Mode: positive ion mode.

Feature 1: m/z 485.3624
55.0545 0.15 [C4H7+] / 57.0702 0.46 [C4H9+] / 67.0543 0.20 [C5H7+] / 69.0700 0.17 [C5H9+] / 71.0855 0.31 [C5H11+] /
81.0699 0.56 [C6H9+] / 83.0855 0.30 [C6H11+] / 85.1011 0.25 [C6H13+] / 89.0597 0.38 / 95.0855 0.79 [C7H11+] /
97.1012 0.41 [C7H13+] / 107.0855 0.16 [C8H11+] / 109.1011 0.42 [C8H13+] / 121.1010 0.14 [C9H13+] / 123.1167 0.40 [C9H15+] /
125.0961 0.37 [C8H13O+] / 126.0993 0.17 / 133.0858 0.20 / 137.1324 1.00 [C10H17+] / 149.1328 0.13 [C11H17+] /
179.1794 0.18 [C13H23+] / 189.1120 0.24 [C9H17O4+] / 190.1154 0.12 / 245.1537 0.14 [C16H21O2+] / 247.1691 0.12 [C16H23O2+] /
275.2002 0.12 [C18H27O2+] / 425.3413 0.51 [C29H45O2+ (C2H4O2 lost)] / 439.3542 0.12
Interpretation: The ion is C31H49O4+. (p = 0.98). It comes off at 510 s.

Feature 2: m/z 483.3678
55.0545 0.16 [C4H7+] / 57.0701 0.33 [C4H9+] / 67.0543 0.13 [C5H7+] / 69.0335 0.05 [C4H5O+] / 69.0699 0.09 [C5H9+] /
71.0856 0.32 [C5H11+] / 79.0542 0.05 [C6H7+] / 81.0699 0.20 [C6H9+] / 83.0855 0.30 [C6H11+] / 85.1011 0.19 [C6H13+] /
89.0596 0.10 / 93.0699 0.03 [C7H9+] / 95.0855 0.24 [C7H11+] / 97.1011 0.60 [C7H13+] / 107.0855 0.14 [C8H11+] /
109.1012 0.14 [C8H13+] / 111.1168 0.03 [C8H15+] / 123.1168 0.06 [C9H15+] / 125.0960 0.66 [C8H13O+] / 133.0858 0.05 /
135.0804 0.06 [C9H11O+] / 143.1067 0.04 [C8H15O2+] / 153.0908 0.04 [C9H13O2+] / 171.1013 0.07 [C9H15O3+] / 189.1121 0.54 [C9H17O4+] /
227.1276 0.21 [C12H19O4+] / 239.2367 0.06 [C16H31O+] / 483.3687 1.00 [precursor]
Interpretation: Best ion formula, uncertain: C28H51O6+. May be an in-source fragment. (p = 0.66). It comes off at 511 s.

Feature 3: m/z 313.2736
55.0545 0.03 [C4H7+] / 57.0338 0.14 [C3H5O+] / 57.0702 0.40 [C4H9+] / 67.0543 0.07 [C5H7+] / 69.0699 0.08 [C5H9+] /
71.0856 0.34 [C5H11+] / 81.0698 0.13 [C6H9+] / 83.0855 0.12 [C6H11+] / 85.0647 0.01 [C5H9O+] / 85.1011 0.22 [C6H13+] /
89.0598 0.03 / 91.0542 0.36 / 92.0576 0.02 / 93.0701 0.01 [C7H9+] / 95.0855 0.21 [C7H11+] /
97.1012 0.08 [C7H13+] / 103.0753 0.02 [C5H11O2+] / 109.1011 0.11 [C8H13+] / 111.0803 0.01 [C7H11O+] / 111.1164 0.02 [C8H15+] /
123.1168 0.04 [C9H15+ (C10H22O3 lost)] / 125.1327 0.01 [C9H17+ (C10H20O3 lost)] / 137.1324 0.02 [C10H17+ (C9H20O3 lost)] / 149.0233 0.14 / 239.2364 0.04 [C16H31O+ (C3H6O2 lost)] /
257.2473 0.05 [C16H33O2+ (C3H4O lost)] / 298.2733 0.02 / 313.2735 1.00 [precursor]
Interpretation: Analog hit: MG 14:0 | [M+H-H2O]+ | delta +28.0313 | +C2H4. 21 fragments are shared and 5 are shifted. Ion formula C19H37O3+. Probably C2H4 more (chain two carbons longer, or two methyls); the site is not known. The link is tentative. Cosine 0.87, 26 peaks. It comes off at 512 s.

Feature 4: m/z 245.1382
55.0545 0.14 [C4H7+ (C8H14O5 lost)] / 57.0338 0.13 [C3H5O+ (C9H16O4 lost)] / 67.0543 0.11 [C5H7+ (C7H14O5 lost)] / 69.0335 0.05 [C4H5O+ (C8H16O4 lost)] / 69.0699 0.05 [C5H9+ (C7H12O5 lost)] /
79.0541 0.04 [C6H7+ (C6H14O5 lost)] / 81.0699 0.13 [C6H9+ (C6H12O5 lost)] / 83.0854 0.27 [C6H11+ (C6H10O5 lost)] / 93.0698 0.06 [C7H9+ (C5H12O5 lost)] / 95.0855 0.05 /
97.1011 0.71 [C7H13+ (C5H8O5 lost)] / 98.1044 0.04 / 107.0855 0.19 [C8H11+ (C4H10O5 lost)] / 109.1012 0.04 [C8H13+ (C4H8O5 lost)] / 121.1011 0.05 [C9H13+ (C3H8O5 lost)] /
125.0960 0.87 [C8H13O+ (C4H8O4 lost)] / 135.0804 0.08 [C9H11O+ (C3H10O4 lost)] / 143.1066 0.06 / 153.0908 0.07 [C9H13O2+ (C3H8O3 lost)] / 163.1479 0.11 /
171.1014 0.12 [C9H15O3+ (C3H6O2 lost)] / 181.1586 0.10 / 189.1120 0.89 [C9H17O4+ (C3H4O lost)] / 190.1158 0.04 / 226.1800 0.15 /
227.1275 0.06 / 227.1833 0.04 / 245.1379 1.00 [precursor]
Interpretation: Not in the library, but it fragments like Diethyl 2-methyl-3-oxosuccinate (CCOC(=O)C(=O)C(C)C(=O)OCC) offset by +42.0470 = +C3H6. (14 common, 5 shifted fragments) Likely C12H20O5, observed as [M+H]+. The link is tentative. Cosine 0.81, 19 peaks. It comes off at 514 s.

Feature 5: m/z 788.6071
57.0702 0.29 [C4H9+] / 59.0494 0.03 / 69.0700 0.04 / 71.0856 0.31 [C5H11+] / 73.0648 0.10 [C4H9O+] /
83.0855 0.05 [C6H11+] / 85.1011 0.23 [C6H13+] / 87.0440 0.11 [C4H7O2+] / 89.0596 1.00 [C4H9O2+] / 90.0628 0.02 /
97.1012 0.07 [C7H13+] / 99.1168 0.03 / 107.0703 0.03 / 111.1168 0.04 / 117.0909 0.10 [C6H13O2+] /
130.0863 0.09 / 131.0702 0.04 / 133.0859 0.57 [C6H13O3+] / 161.1173 0.02 / 175.0963 0.03 /
177.1121 0.21 [C8H17O4+] / 184.0733 0.04 / 221.1380 0.04 [C10H21O5+] / 283.1750 0.02 / 313.3099 0.06 [C20H41O2+] /
357.3356 0.04 / 691.4942 0.03 / 771.5817 0.03
Interpretation: Likely formula C40H82O13 ([M+NH4]+, ion C40H86NO13+). Class: Organooxygen compounds. (p = 0.96). It comes off at 516 s.
Structure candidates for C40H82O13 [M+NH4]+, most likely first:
CCCCCCCCCCCCCCCCOCCOCCOCCOCCOCCOCCOCCOCCOCCOCCOCCOCCO 0.48
CCCCCCCCCCCCC(CC)COCCOCCOCCOCCOCCOCCOCCOCCOCCOCCOCCOCCO 0.03
none of these 0.49

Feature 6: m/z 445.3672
57.0702 0.62 [C4H9+] / 59.0494 1.00 [C3H7O+] / 69.0699 0.43 [C5H9+] / 71.0856 0.55 [C5H11+] / 81.0699 0.33 [C6H9+] /
83.0854 0.44 [C6H11+] / 85.1012 0.40 [C6H13+] / 93.0699 0.22 [C7H9+] / 95.0855 0.48 [C7H11+] / 97.1012 0.29 [C7H13+] /
107.0855 0.27 [C8H11+] / 109.1011 0.40 [C8H13+] / 111.1167 0.18 [C8H15+] / 117.0911 0.19 [C6H13O2+] / 121.1013 0.19 [C9H13+] /
123.0802 0.22 [C8H11O+] / 123.1170 0.18 [C9H15+] / 127.1118 0.32 [C8H15O+] / 133.1014 0.19 [C10H13+] / 135.1168 0.18 [C10H15+] /
149.0233 0.24 [C8H5O3+] / 149.1326 0.15 [C11H17+] / 159.1171 0.14 [C12H15+] / 173.0961 0.16 [C12H13O+] / 269.1899 0.17 /
409.3461 0.49 [C29H45O+ (2 H2O lost)] / 427.3566 0.70 [C29H47O2+ (H2O lost)] / 445.3681 0.41 [precursor]
Interpretation: Likely formula C29H48O3 ([M+H]+, ion C29H49O3+). Class: Steroids and steroid derivatives. (p = 0.91). It comes off at 516 s.
Structure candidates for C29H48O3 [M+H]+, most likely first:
CCC(CCC(C)C1CCC2C3CC(O)(O)C4=CC(=O)CCC4(C)C3CCC12C)C(C)C (in silico) 0.08
CCC(CCC(C)C1CCC2C3CC(OO)C4=CC(=O)CCC4(C)C3CCC12C)C(C)C 0.04
none of these 0.88

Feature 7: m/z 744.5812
57.0701 0.33 [C4H9+] / 59.0494 0.05 [C3H7O+] / 69.0700 0.04 [C5H9+] / 71.0855 0.36 [C5H11+] / 73.0648 0.08 [C4H9O+] /
83.0854 0.06 [C6H11+] / 85.1011 0.27 [C6H13+] / 87.0440 0.10 [C4H7O2+] / 89.0596 1.00 [C4H9O2+] / 90.0629 0.03 /
97.1012 0.08 [C7H13+] / 99.1168 0.04 [C7H15+] / 107.0702 0.02 / 111.1168 0.04 / 113.1326 0.02 /
117.0908 0.08 [C6H13O2+] / 130.0862 0.08 / 131.0703 0.03 / 133.0858 0.56 [C6H13O3+] / 161.1169 0.02 /
177.1120 0.21 [C8H17O4+] / 221.1379 0.04 [C10H21O5+] / 283.1747 0.03 / 313.3092 0.06 [C20H41O2+] / 357.3359 0.03 /
415.2541 0.03 / 647.4710 0.02 / 727.5594 0.05
Interpretation: Likely formula C38H78O12 ([M+NH4]+, ion C38H82NO12+). Class: Organooxygen compounds. (p = 0.99). It comes off at 517 s.
Structure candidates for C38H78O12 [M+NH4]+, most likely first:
CCCCCCCCCCCCCCCCOCCOCCOCCOCCOCCOCCOCCOCCOCCOCCOCCO 0.44
none of these 0.56

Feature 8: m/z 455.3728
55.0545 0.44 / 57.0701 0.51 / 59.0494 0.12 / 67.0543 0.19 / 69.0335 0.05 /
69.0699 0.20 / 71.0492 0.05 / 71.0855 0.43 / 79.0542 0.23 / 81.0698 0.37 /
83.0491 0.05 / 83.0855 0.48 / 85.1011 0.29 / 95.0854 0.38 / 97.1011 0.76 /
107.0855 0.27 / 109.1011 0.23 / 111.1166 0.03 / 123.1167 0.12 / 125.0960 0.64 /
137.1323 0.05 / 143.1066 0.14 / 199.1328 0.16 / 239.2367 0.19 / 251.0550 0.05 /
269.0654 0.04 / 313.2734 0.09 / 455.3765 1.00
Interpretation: No confident match or formula. It comes off at 518 s.

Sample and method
Source given for the study: built environment
Instrument: Q Exactive
Surface location: floor_Office
Material: linoleum surface swab
Extract: 50% ethanol
Setting: research building
Method: C18 positive ESI Q Exactive Plus
Project: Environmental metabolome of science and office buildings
Keywords: built environment
Repository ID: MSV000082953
